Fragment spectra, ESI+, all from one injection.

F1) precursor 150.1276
strong (>30%): 150.128 [precursor]
medium (5-30%): 103.029 105.069 [C8H9+ (C2H7N lost)] 107.074 [C7H9N+•] 108.075 108.898 122.097 [C8H12N+ (C2H4 lost)] 134.097 [C9H12N+ (CH4 lost)] 135.105 [C9H13N+•] 136.104
Assignment: Ion formula C10H16N+; adduct and structure open. Eluted at 24.8 min.

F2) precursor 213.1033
strong (>30%): 169.077 [C11H9N2+ (C2H4O lost)] 170.084 [C11H10N2+•] 213.102 [precursor]
medium (5-30%): 140.049 142.065 [C10H8N+ (C3H5NO lost)] 144.068 [C9H8N2+•] 144.083 198.080 [C12H10N2O+•]
weak (<5%): 94.064 141.055
Assignment: C13H12N2O, [M+H]+: Harmine or an isomer (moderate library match). COc1ccc2c(c1)[nH]c1c(C)nccc12. Belongs to Alkaloids and derivatives > Harmala alkaloids. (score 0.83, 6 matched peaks). Eluted at 24.8 min.

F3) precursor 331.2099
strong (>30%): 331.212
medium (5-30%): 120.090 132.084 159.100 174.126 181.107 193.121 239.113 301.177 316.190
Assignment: Unknown. Eluted at 24.5 min.

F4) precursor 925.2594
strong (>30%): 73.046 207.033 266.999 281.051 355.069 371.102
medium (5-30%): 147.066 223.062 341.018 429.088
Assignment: No annotation. Eluted at 24.1 min.

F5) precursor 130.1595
strong (>30%): 59.060 88.112 [C5H14N+ (C3H6 lost)] 130.159 [precursor]
medium (5-30%): 46.065 [C2H8N+ (C6H12 lost)] 57.070 [C4H9+ (C4H11N lost)] 84.081 86.095 101.070
weak (<5%): 60.044 70.065
Assignment: Ion formula C8H20N+; adduct and structure open. Likely class: Organonitrogen compounds. Eluted at 24.7 min.

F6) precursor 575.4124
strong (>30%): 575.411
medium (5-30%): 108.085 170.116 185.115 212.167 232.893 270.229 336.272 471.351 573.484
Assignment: No annotation. Eluted at 24.5 min.

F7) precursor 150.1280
strong (>30%): 135.104 [C9H13N+•] 150.128 [precursor]
medium (5-30%): 77.038 [C6H5+ (C4H11N lost)] 80.060 97.073 107.073 [C7H9N+•] 119.074 120.082 [C8H10N+ (C2H6 lost)] 132.071 134.097 [C9H12N+ (CH4 lost)]
Assignment: Ion formula C10H16N+; adduct and structure open. Eluted at 24.0 min.

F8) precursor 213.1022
strong (>30%): 170.084 [C11H10N2+•] 213.102 [precursor]
medium (5-30%): 142.066 144.069 144.082 155.062 168.088 169.076 [C11H9N2+ (C2H4O lost)] 198.079 [C12H10N2O+•] 199.081
Assignment: Neutral formula C13H12N2O ([M+H]+); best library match Harmine, SMILES COc1ccc2c(c1)[nH]c1c(C)nccc12. Compound class: Alkaloids and derivatives > Harmala alkaloids. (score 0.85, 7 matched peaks). Eluted at 23.9 min.

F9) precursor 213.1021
strong (>30%): 169.077 [C11H9N2+ (C2H4O lost)] 213.102 [precursor]
medium (5-30%): 118.065 [C8H8N+ (C5H5NO lost)] 144.067 [C9H8N2+•] 144.082 [C10H10N+ (C3H3NO lost)] 155.060 [C10H7N2+ (C3H6O lost)] 170.084 [C11H10N2+•] 198.079 [C12H10N2O+•]
weak (<5%): 107.064 170.099
Assignment: [M+H]+ of C13H12N2O. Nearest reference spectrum Harmine, COc1ccc2c(c1)[nH]c1c(C)nccc12; the fit is partial, so an isomer is as likely. Belongs to Harmala alkaloids. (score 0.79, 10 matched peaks). Eluted at 24.1 min.

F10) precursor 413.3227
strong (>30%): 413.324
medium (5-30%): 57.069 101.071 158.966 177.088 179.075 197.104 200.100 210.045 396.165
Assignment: No confident match or formula. Eluted at 24.7 min.

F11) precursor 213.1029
strong (>30%): 169.076 [C11H9N2+ (C2H4O lost)] 170.084 [C11H10N2+•] 198.079 [C12H10N2O+•] 213.102 [precursor]
medium (5-30%): 143.073 [C10H9N+•] 144.067 144.078 155.063 158.096 171.089
Assignment: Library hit: Harmine; C13H12N2O; [M+H]+; COc1ccc2c(c1)[nH]c1c(C)nccc12. Class: Harmala alkaloids. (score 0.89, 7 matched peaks). Eluted at 23.9 min.

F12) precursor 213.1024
strong (>30%): 169.077 [C11H9N2+ (C2H4O lost)] 170.084 [C11H10N2+•] 198.079 [C12H10N2O+•] 213.103 [precursor]
medium (5-30%): 93.058 [C6H7N+•] 115.054 [C9H7+ (C4H6N2O lost)] 128.051 [C9H6N+ (C4H7NO lost)] 144.071 155.059 199.078
Assignment: [M+H]+ of C13H12N2O. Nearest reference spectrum Harmine, COc1ccc2c(c1)[nH]c1c(C)nccc12; the fit is partial, so an isomer is as likely. Compound class: Alkaloids and derivatives / Harmala alkaloids. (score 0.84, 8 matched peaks). Eluted at 24.5 min.

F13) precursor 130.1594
strong (>30%): 88.111 [C5H14N+ (C3H6 lost)] 130.160 [precursor]
medium (5-30%): 46.063 59.059 60.044 89.116 103.055
Assignment: Ion formula C8H20N+; adduct and structure open. Likely class: Organonitrogen compounds. Eluted at 24.4 min.

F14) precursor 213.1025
strong (>30%): 169.077 [C11H9N2+ (C2H4O lost)] 170.082 198.079 [C12H10N2O+•] 213.103 [precursor]
medium (5-30%): 143.060 144.078 155.061 [C10H7N2+ (C3H6O lost)] 169.097 181.088 199.079
Assignment: Putatively Harmine (C13H12N2O, [M+H]+): COc1ccc2c(c1)[nH]c1c(C)nccc12. Compound class: Harmala alkaloids. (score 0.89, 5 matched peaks). Eluted at 24.8 min.

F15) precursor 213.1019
strong (>30%): 169.077 [C11H9N2+ (C2H4O lost)] 170.083 [C11H10N2+•] 198.079 [C12H10N2O+•] 213.103 [precursor]
medium (5-30%): 140.049 144.068 144.080 [C10H10N+ (C3H3NO lost)] 155.060 [C10H7N2+ (C3H6O lost)] 168.069 171.087
Assignment: Tentative: Harmine (C13H12N2O, [M+H]+), COc1ccc2c(c1)[nH]c1c(C)nccc12, or a close isomer. Belongs to Alkaloids and derivatives > Harmala alkaloids. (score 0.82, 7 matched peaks). Eluted at 24.3 min.

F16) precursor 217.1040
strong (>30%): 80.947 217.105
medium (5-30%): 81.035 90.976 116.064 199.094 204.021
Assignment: Not annotated. Eluted at 24.8 min.

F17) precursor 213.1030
strong (>30%): 169.077 [C11H9N2+ (C2H4O lost)] 213.102 [precursor]
medium (5-30%): 155.061 [C10H7N2+ (C3H6O lost)] 170.084 [C11H10N2+•] 198.079 [C12H10N2O+•] 199.079
weak (<5%): 102.047 128.050 [C9H6N+ (C4H7NO lost)] 168.146 194.096
Assignment: Level 3: C13H12N2O | [M+H]+ | Harmine or isomer | COc1ccc2c(c1)[nH]c1c(C)nccc12. Belongs to Alkaloids and derivatives / Harmala alkaloids. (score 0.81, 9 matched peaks). Eluted at 25.0 min.

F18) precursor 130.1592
strong (>30%): 59.060 88.111 [C5H14N+ (C3H6 lost)] 89.115 130.160 [precursor]
medium (5-30%): 46.066 [C2H8N+ (C6H12 lost)] 60.064 101.070
weak (<5%): 86.096 [C5H12N+ (C3H8 lost)] 88.911
Assignment: Ion formula C8H20N+; adduct and structure open. Likely class: Organonitrogen compounds. Eluted at 24.0 min.

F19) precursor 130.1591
strong (>30%): 88.112 [C5H14N+ (C3H6 lost)] 130.160 [precursor]
medium (5-30%): 46.064 59.059 60.044 75.099 84.045 86.093 105.045
weak (<5%): 62.929
Assignment: Ion formula C8H20N+; adduct and structure open. Likely class: Organonitrogen compounds. Eluted at 24.9 min.

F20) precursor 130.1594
strong (>30%): 88.112 [C5H14N+ (C3H6 lost)] 130.159 [precursor]
medium (5-30%): 46.065 [C2H8N+ (C6H12 lost)] 47.066 59.060 72.079 83.059 84.079 86.097 [C5H12N+ (C3H8 lost)] 90.011
Assignment: Ion formula C8H20N+; adduct and structure open. Likely class: Organonitrogen compounds. Eluted at 24.9 min.

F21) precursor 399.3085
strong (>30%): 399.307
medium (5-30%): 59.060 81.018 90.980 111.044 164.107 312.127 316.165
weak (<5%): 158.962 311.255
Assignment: Not annotated. Eluted at 23.9 min.

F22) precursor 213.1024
strong (>30%): 169.076 [C11H9N2+ (C2H4O lost)] 170.084 [C11H10N2+•] 213.103 [precursor]
medium (5-30%): 118.065 [C8H8N+ (C5H5NO lost)] 129.058 144.080 155.059 198.079 [C12H10N2O+•] 199.083
weak (<5%): 117.057
Assignment: Tentative: Harmine (C13H12N2O, [M+H]+), O(C)c1ccc2c(c1)[nH]c1c(C)nccc12, or a close isomer. Compound class: Alkaloids and derivatives > Harmala alkaloids. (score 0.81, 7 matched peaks). Eluted at 23.9 min.

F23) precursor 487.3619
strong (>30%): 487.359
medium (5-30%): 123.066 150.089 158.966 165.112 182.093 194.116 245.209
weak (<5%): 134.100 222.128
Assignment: Unassigned. Eluted at 24.2 min.

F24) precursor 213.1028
strong (>30%): 169.076 [C11H9N2+ (C2H4O lost)] 198.079 [C12H10N2O+•] 213.102 [precursor]
medium (5-30%): 118.067 128.048 142.064 144.082 169.027 169.088 170.085 [C11H10N2+•]
Assignment: Tentative: Harmine (C13H12N2O, [M+H]+), COc1ccc2c(c1)[nH]c1c(C)nccc12, or a close isomer. (Alkaloids and derivatives / Harmala alkaloids). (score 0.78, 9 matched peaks). Eluted at 25.0 min.

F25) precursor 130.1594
strong (>30%): 59.060 88.112 [C5H14N+ (C3H6 lost)] 130.159 [precursor]
medium (5-30%): 46.063 47.068 60.044 83.059 86.096 [C5H12N+ (C3H8 lost)] 89.115 90.011
Assignment: Ion formula C8H20N+; adduct and structure open. Likely class: Organonitrogen compounds. Eluted at 24.0 min.

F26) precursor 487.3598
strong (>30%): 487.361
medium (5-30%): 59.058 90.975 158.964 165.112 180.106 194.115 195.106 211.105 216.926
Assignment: Unassigned. Eluted at 24.0 min.

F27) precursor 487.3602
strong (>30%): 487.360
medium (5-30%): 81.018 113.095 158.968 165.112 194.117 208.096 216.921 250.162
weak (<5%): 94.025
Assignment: Unassigned. Eluted at 24.2 min.

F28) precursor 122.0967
strong (>30%): 122.097 [precursor]
medium (5-30%): 62.929 77.038 [C6H5+ (C2H7N lost)] 80.048 106.066 [C7H8N+ (CH4 lost)]
weak (<5%): 93.055 105.045 107.074 [C7H9N+•] 120.082
Assignment: Ion C8H12N+, likely [M+H]+ of C8H11N; structure open. Eluted at 23.9 min.

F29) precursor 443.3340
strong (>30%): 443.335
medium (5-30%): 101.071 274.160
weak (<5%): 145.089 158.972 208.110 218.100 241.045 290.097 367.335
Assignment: No confident match or formula. Eluted at 23.9 min.

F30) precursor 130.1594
strong (>30%): 88.112 [C5H14N+ (C3H6 lost)] 130.160 [precursor]
medium (5-30%): 46.064 59.060 59.068 60.043 83.061 86.095
weak (<5%): 86.999 89.113
Assignment: Ion formula C8H20N+; adduct and structure open. Likely class: Organonitrogen compounds. Eluted at 24.6 min.

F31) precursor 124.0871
strong (>30%): 124.088 [precursor]
medium (5-30%): 51.020 55.054 [C4H7+ (C2H3N3 lost)] 64.926 66.032 82.052 83.060 [C4H7N2+ (C2H3N lost)] 84.044 107.061 [C6H7N2+ (NH3 lost)]
Assignment: Ion formula C6H10N3+; adduct and structure open. Eluted at 24.3 min.

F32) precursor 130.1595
strong (>30%): 88.112 [C5H14N+ (C3H6 lost)] 130.161 [precursor]
medium (5-30%): 59.059 60.044 61.046 64.075 72.043 74.096 [C4H12N+ (C4H8 lost)] 83.061 86.097 [C5H12N+ (C3H8 lost)]
Assignment: Ion formula C8H20N+; adduct and structure open. Likely class: Organonitrogen compounds. Eluted at 24.6 min.

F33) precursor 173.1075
strong (>30%): 173.108 [precursor]
medium (5-30%): 77.038 [C6H5+ (C5H8N2 lost)] 116.047 117.058 [C8H7N+•] 132.080 [C9H10N+ (C2H3N lost)]
weak (<5%): 73.016 76.021 106.066 [C7H8N+ (C4H5N lost)] 109.099 146.084 [C9H10N2+•]
Assignment: Ion formula C11H13N2+; adduct and structure open. Eluted at 24.4 min.

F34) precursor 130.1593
strong (>30%): 88.112 [C5H14N+ (C3H6 lost)] 130.158 [precursor]
medium (5-30%): 46.064 57.070 [C4H9+ (C4H11N lost)] 59.060 60.043 70.063 83.061 86.097 [C5H12N+ (C3H8 lost)] 104.026
Assignment: Ion formula C8H20N+; adduct and structure open. Likely class: Organonitrogen compounds. Eluted at 25.1 min.

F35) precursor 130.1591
strong (>30%): 88.112 [C5H14N+ (C3H6 lost)] 130.159 [precursor]
medium (5-30%): 46.064 [C2H8N+ (C6H12 lost)] 57.069 [C4H9+ (C4H11N lost)] 59.060 60.043 83.060 86.096 [C5H12N+ (C3H8 lost)] 87.059 89.115
Assignment: Ion formula C8H20N+; adduct and structure open. Likely class: Organonitrogen compounds. Eluted at 24.4 min.

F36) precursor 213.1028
strong (>30%): 169.075 170.084 [C11H10N2+•] 213.103 [precursor]
medium (5-30%): 142.064 [C10H8N+ (C3H5NO lost)] 144.068 [C9H8N2+•] 144.082 [C10H10N+ (C3H3NO lost)] 171.090 198.080 [C12H10N2O+•]
weak (<5%): 56.048 132.068
Assignment: [M+H]+, C13H12N2O, COc1ccc2c(c1)[nH]c1c(C)nccc12, Harmine [level 2]. (Alkaloids and derivatives / Harmala alkaloids). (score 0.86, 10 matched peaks). Eluted at 24.6 min.

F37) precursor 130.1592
strong (>30%): 88.111 [C5H14N+ (C3H6 lost)] 130.159 [precursor]
medium (5-30%): 46.063 57.069 58.064 59.060 60.043 87.055 89.116
weak (<5%): 60.066
Assignment: Ion formula C8H20N+; adduct and structure open. Likely class: Organonitrogen compounds. Eluted at 24.2 min.

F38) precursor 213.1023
strong (>30%): 169.076 [C11H9N2+ (C2H4O lost)] 170.084 [C11H10N2+•] 213.102 [precursor]
medium (5-30%): 118.066 [C8H8N+ (C5H5NO lost)] 142.065 [C10H8N+ (C3H5NO lost)] 144.082 [C10H10N+ (C3H3NO lost)] 198.078 [C12H10N2O+•]
weak (<5%): 116.052 145.082 171.090
Assignment: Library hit: Harmine; C13H12N2O; [M+H]+; COc1ccc2c(c1)[nH]c1c(C)nccc12. Class: Alkaloids and derivatives > Harmala alkaloids. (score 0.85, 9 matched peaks). Eluted at 24.5 min.

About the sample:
Organism: Pseudomonas aeruginosa
MS platform: timsTOF Pro
Sample: medium: LB medium; material: bacterial cell pellet; time: grown to OD600 about 2; strain: isolate CH2860; extract: methanol; method: reversed-phase C18 LC-MS, ESI positive, timsTOF Pro
Data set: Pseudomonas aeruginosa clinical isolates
Tags: Pseudomonas aeruginosa
